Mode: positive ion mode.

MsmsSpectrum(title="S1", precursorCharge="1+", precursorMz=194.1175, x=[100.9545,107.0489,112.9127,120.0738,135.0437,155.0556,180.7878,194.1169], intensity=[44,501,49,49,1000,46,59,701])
Ion formula C11H16NO2+; adduct and structure open. Confidence 0.99. Elutes at 371 s.
Annotated peaks: 194.1169 C11H16NO2+ precursor; 135.0437 C8H7O2+ (loss of C3H9N); 107.0489 C7H7O+ (loss of C4H9NO)

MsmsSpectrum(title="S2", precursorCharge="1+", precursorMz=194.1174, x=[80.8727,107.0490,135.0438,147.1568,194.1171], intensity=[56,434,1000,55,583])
Ion formula C11H16NO2+; adduct and structure open. Confidence 1.00. Elutes at 366 s.
Annotated peaks: 194.1171 C11H16NO2+ precursor; 135.0438 C8H7O2+ (loss of C3H9N); 107.0490 C7H7O+ (loss of C4H9NO)

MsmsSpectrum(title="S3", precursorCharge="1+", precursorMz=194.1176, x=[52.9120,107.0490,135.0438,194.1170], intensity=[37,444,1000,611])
Ion formula C11H16NO2+; adduct and structure open. Confidence 0.99. Elutes at 376 s.
Annotated peaks: 194.1170 C11H16NO2+ precursor; 135.0438 C8H7O2+ (loss of C3H9N); 107.0490 C7H7O+ (loss of C4H9NO)

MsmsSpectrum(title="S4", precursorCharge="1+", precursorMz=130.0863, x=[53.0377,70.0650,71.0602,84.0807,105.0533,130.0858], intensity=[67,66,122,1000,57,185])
Ion C6H12NO2+, likely [M+H]+ of C6H11NO2; structure open. Confidence 0.92. Elutes at 367 s.
Annotated peaks: 130.0858 C6H12NO2+ precursor; 84.0807 C5H10N+ (loss of CH2O2); 70.0650 C4H8N+ (loss of C2H4O2); 53.0377 C4H5+ (loss of C2H7NO2)

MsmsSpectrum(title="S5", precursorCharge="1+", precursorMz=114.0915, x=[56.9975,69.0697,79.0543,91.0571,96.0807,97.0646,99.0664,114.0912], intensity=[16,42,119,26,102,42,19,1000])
Ion formula C6H12NO+; adduct and structure open. Confidence 1.00. Elutes at 365 s.
Annotated peaks: 114.0912 C6H12NO+ precursor; 97.0646 C6H9O+ (loss of NH3); 96.0807 C6H10N+ (loss of H2O); 79.0543 C6H7+ (loss of H2O + NH3); 69.0697 C5H9+ (loss of CH3NO)

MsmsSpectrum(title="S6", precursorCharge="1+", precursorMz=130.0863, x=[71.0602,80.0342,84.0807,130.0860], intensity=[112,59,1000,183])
Ion C6H12NO2+, likely [M+H]+ of C6H11NO2; structure open. Likely class: Carboxylic acids and derivatives. Confidence 0.97. Elutes at 373 s.
Possible structures for C6H11NO2 [M+H]+ (probability): cycloleucine, NC1(C(=O)O)CCCC1 14%; Pipecolic acid, O=C(O)C1CCCCN1 3%; not listed 83%
Annotated peaks: 130.0860 C6H12NO2+ precursor; 84.0807 C5H10N+ (loss of CH2O2)

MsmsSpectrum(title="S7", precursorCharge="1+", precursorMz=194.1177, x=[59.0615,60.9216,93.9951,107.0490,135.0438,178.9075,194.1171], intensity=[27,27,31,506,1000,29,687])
Ion formula C11H16NO2+; adduct and structure open. Confidence 0.99. Elutes at 387 s.
Annotated peaks: 194.1171 C11H16NO2+ precursor; 135.0438 C8H7O2+ (loss of C3H9N); 107.0490 C7H7O+ (loss of C4H9NO)

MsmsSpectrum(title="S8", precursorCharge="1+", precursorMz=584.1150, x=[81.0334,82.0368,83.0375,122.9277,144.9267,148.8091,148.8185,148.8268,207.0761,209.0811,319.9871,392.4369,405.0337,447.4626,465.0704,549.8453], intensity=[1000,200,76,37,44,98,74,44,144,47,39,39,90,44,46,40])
No confident match or formula. Elutes at 385 s.

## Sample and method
Instrument: Thermo Fusion
Method: positive ion mode
Run type: standard
Material: metabolite standards
Study: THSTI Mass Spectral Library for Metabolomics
Keywords: metabolomics, standards
Repository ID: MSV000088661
